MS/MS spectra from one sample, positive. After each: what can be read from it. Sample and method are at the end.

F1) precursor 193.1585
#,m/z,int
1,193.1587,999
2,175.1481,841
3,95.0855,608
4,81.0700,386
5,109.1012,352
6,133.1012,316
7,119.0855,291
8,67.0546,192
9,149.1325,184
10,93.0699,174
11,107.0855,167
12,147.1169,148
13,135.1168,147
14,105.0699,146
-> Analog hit: 12-Hydroxy lauric acid | O=C(O)CCCCCCCCCCCO | [M+H-2H2O]+ | delta +12.0000 | +C. Ion formula C13H21O+. Observed at 6.5 min.
Peak assignments: 67.0546 C5H7+; 81.0700 C6H9+; 93.0699 C7H9+; 95.0855 C7H11+; 105.0699 C8H9+; 107.0855 C8H11+; 109.1012 C8H13+; 119.0855 C9H11+; 133.1012 C10H13+; 147.1169 C11H15+; 149.1325 C11H17+; 175.1481 C13H19+; 193.1587 precursor

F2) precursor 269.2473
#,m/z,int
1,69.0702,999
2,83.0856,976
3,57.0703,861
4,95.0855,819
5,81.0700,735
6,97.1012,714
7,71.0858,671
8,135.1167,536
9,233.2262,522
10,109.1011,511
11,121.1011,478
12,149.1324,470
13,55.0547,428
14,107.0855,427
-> Composition C17H33O2+; not identified further. Likely class: Fatty Acyls. Observed at 6.5 min.
Peak assignments: 55.0547 C4H7+; 57.0703 C4H9+; 69.0702 C5H9+; 71.0858 C5H11+; 81.0700 C6H9+; 83.0856 C6H11+; 95.0855 C7H11+; 97.1012 C7H13+; 107.0855 C8H11+; 109.1011 C8H13+; 233.2262 C17H29+
Possible structures for C17H34O3 [M+H-H2O]+ (probability): 7% methyl 7-hydroxyhexadecanoate, CCCCCCCCCC(O)CCCCCC(=O)OC; 7% methyl 10-hydroxyhexadecanoate, CCCCCCC(O)CCCCCCCCC(=O)OC; 6% methyl 8-hydroxyhexadecanoate, CCCCCCCCC(O)CCCCCCC(=O)OC; 5% methyl 6-hydroxyhexadecanoate, CCCCCCCCCCC(O)CCCCC(=O)OC; 3% methyl 9-hydroxyhexadecanoate, CCCCCCCC(O)CCCCCCCC(=O)OC; 72% other

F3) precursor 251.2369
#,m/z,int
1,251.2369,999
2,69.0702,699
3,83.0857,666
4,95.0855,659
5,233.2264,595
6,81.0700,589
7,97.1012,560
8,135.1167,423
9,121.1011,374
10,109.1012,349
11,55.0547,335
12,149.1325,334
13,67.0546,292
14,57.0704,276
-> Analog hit: FA 18:1 | [M+H-H2O]+ | delta -14.0157 | -CH2. Ion formula C17H31O+. Observed at 6.5 min.
Peak assignments: 55.0547 C4H7+; 57.0704 C4H9+; 67.0546 C5H7+; 69.0702 C5H9+; 81.0700 C6H9+; 83.0857 C6H11+; 95.0855 C7H11+; 97.1012 C7H13+; 109.1012 C8H13+; 149.1325 C11H17+; 233.2264 C17H29+; 251.2369 precursor

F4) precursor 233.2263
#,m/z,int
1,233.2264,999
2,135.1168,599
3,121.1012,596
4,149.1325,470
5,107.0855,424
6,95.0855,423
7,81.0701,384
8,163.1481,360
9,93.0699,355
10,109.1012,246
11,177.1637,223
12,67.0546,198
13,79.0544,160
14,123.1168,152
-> Composition C17H29+; not identified further. Observed at 6.5 min.
Peak assignments: 67.0546 C5H7+; 79.0544 C6H7+; 81.0701 C6H9+; 93.0699 C7H9+; 95.0855 C7H11+; 107.0855 C8H11+; 109.1012 C8H13+; 123.1168 C9H15+; 149.1325 C11H17+; 163.1481 C12H19+; 177.1637 C13H21+; 233.2264 precursor

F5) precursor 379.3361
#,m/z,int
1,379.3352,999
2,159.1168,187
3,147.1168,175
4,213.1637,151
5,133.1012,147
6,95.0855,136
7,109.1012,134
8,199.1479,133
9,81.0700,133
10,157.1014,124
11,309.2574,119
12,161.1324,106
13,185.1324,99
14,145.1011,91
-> Best ion formula, uncertain: C28H43+. Observed at 6.5 min.
Peak assignments: 81.0700 C6H9+; 95.0855 C7H11+; 109.1012 C8H13+; 133.1012 C10H13+; 145.1011 C11H13+; 147.1168 C11H15+; 157.1014 C12H13+; 159.1168 C12H15+; 161.1324 C12H17+; 185.1324 C14H17+; 199.1479 C15H19+; 213.1637 C16H21+; 309.2574 C23H33+; 379.3352 precursor

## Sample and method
Source given for the study: environmental samples
Instrument: Q Exactive
This injection: method: C18 reversed-phase, positive mode, Q Exactive DDA
Dataset: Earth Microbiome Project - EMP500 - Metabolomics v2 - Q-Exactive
